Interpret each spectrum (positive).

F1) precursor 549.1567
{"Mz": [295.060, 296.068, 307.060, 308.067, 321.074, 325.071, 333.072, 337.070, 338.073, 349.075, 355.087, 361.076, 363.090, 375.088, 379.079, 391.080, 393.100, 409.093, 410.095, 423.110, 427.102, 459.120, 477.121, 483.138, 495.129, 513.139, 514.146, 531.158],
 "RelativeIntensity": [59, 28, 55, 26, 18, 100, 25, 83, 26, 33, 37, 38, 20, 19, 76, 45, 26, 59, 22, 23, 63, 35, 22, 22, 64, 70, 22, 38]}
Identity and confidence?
Ion C26H29O13+, likely [M+H]+ of C26H28O13; structure open. (p = 0.96). RT = 134 s.
Structure candidates for C26H28O13 [M+H]+, most likely first: CC1OC(c2c(O)c(C3OCC(O)C(O)C3O)c3oc(-c4ccc(O)cc4)cc(=O)c3c2O)C(O)C(O)C1O (in silico): 6%; CC1OC(c2c(O)c(C3OCC(O)C(O)C3O)c(O)c3c(=O)cc(-c4ccc(O)cc4)oc23)C(O)C(O)C1O (in silico): 4%; other: 90%
Peaks: 513.139 = C26H25O11+ (2 H2O lost); 495.129 = C26H23O10+ (3 H2O lost); 477.121 = C26H21O9+ (H8O4 lost); 427.102 = C22H19O9+; 409.093 = C15H21O13+; 393.100 = C15H21O12+; 375.088 = C15H19O11+; 363.090 = C14H19O11+; 361.076 = C14H17O11+; 355.087 = C12H19O12+; 349.075 = C13H17O11+; 337.070 = C19H13O6+; 325.071 = C18H13O6+; 321.074 = C19H13O5+; 307.060 = C18H11O5+; 295.060 = C17H11O5+

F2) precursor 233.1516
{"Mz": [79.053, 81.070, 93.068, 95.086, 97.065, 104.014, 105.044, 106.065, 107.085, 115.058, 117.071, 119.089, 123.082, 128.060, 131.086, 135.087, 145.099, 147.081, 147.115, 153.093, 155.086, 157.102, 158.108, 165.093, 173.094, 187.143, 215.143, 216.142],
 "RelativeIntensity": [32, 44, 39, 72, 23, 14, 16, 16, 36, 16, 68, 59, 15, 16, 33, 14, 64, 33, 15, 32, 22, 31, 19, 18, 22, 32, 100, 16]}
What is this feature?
The ion is C15H21O2+. (p = 1.00). RT = 219 s.
Structure candidates for C15H20O2 [M+H]+, most likely first: C=C1C(=O)OC2CC3(C)CCCC(=C)C3CC12: 19%; other: 81%
Peaks: 215.143 = C15H19O+ (H2O lost); 173.094 = C12H13O+ (C3H8O lost); 157.102 = C12H13+ (C3H8O2 lost); 155.086 = C12H11+ (C3H10O2 lost); 153.093 = C9H13O2+ (C6H8 lost); 147.115 = C11H15+ (C4H6O2 lost); 147.081 = C10H11O+ (C5H10O lost); 131.086 = C10H11+; 123.082 = C8H11O+; 117.071 = C9H9+; 107.085 = C8H11+; 97.065 = C6H9O+; 95.086 = C7H11+; 93.068 = C7H9+; 81.070 = C6H9+; 79.053 = C6H7+

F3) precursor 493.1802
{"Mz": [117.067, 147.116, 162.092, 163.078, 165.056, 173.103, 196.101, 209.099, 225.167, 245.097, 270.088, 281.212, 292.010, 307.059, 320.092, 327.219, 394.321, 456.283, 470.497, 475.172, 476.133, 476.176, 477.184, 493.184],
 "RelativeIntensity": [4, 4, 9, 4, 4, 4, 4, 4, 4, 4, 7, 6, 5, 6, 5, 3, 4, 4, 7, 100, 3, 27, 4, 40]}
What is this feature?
C26H30O8, seen as [M+Na]+; assigned to CCCCCc1cc2cc(O)cc(Oc3c(O)cc(O)c(C(=O)O)c3CCCCC)c2c(=O)o1. (p = 1.00). RT = 222 s.
Structure candidates for C26H30O8 [M+Na]+, most likely first: CCCCCc1cc2cc(O)cc(Oc3c(O)cc(O)c(C(=O)O)c3CCCCC)c2c(=O)o1: 100%; other: 0%
Peaks: 493.184 = C26H30NaO8+ (precursor); 475.172 = C26H28NaO7+ (H2O lost)

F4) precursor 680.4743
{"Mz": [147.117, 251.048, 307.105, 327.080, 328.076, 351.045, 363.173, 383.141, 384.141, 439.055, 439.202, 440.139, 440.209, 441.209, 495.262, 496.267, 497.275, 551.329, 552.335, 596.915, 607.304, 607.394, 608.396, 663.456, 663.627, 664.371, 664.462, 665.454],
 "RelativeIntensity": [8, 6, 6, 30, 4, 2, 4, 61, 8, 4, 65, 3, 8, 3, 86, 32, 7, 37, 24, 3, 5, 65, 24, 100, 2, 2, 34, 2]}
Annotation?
The ion is C42H67NO4P+. (p = 0.94). RT = 415 s.
Peaks: 663.456 = C42H64O4P+ (NH3 lost); 607.394 = C38H56O4P+ (C4H11N lost); 551.329 = C34H48O4P+; 495.262 = C30H40O4P+; 439.202 = C26H32O4P+; 384.141 = C21H23NO4P+; 383.141 = C22H24O4P+; 147.117 = C11H15+

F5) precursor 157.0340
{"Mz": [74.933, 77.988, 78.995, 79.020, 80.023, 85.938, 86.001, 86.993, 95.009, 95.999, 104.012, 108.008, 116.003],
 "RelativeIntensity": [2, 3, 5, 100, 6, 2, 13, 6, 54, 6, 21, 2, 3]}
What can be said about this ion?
The ion is C4H13O2S2+. (p = 0.97). RT = 474 s.
Peaks: 79.020 = C2H7OS+ (C2H6OS lost)

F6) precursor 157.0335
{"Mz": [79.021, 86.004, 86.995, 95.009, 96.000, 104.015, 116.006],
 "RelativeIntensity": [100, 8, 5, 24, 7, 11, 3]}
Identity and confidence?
The ion is C4H13O2S2+. (p = 0.97). RT = 480 s.
Peaks: 79.021 = C2H7OS+ (C2H6OS lost)

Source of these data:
Instrument: Maxis II HD Bruker q-TOF
Preparation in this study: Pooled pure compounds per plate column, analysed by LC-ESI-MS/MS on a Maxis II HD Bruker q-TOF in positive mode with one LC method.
Run type: standard
Material: 5,7-dihydroxy-2-[4-hydroxy-3-methoxy-5-(3-methylbut-2-enyl)phenyl]-2,3-dihydrochromen-4-one
Dataset: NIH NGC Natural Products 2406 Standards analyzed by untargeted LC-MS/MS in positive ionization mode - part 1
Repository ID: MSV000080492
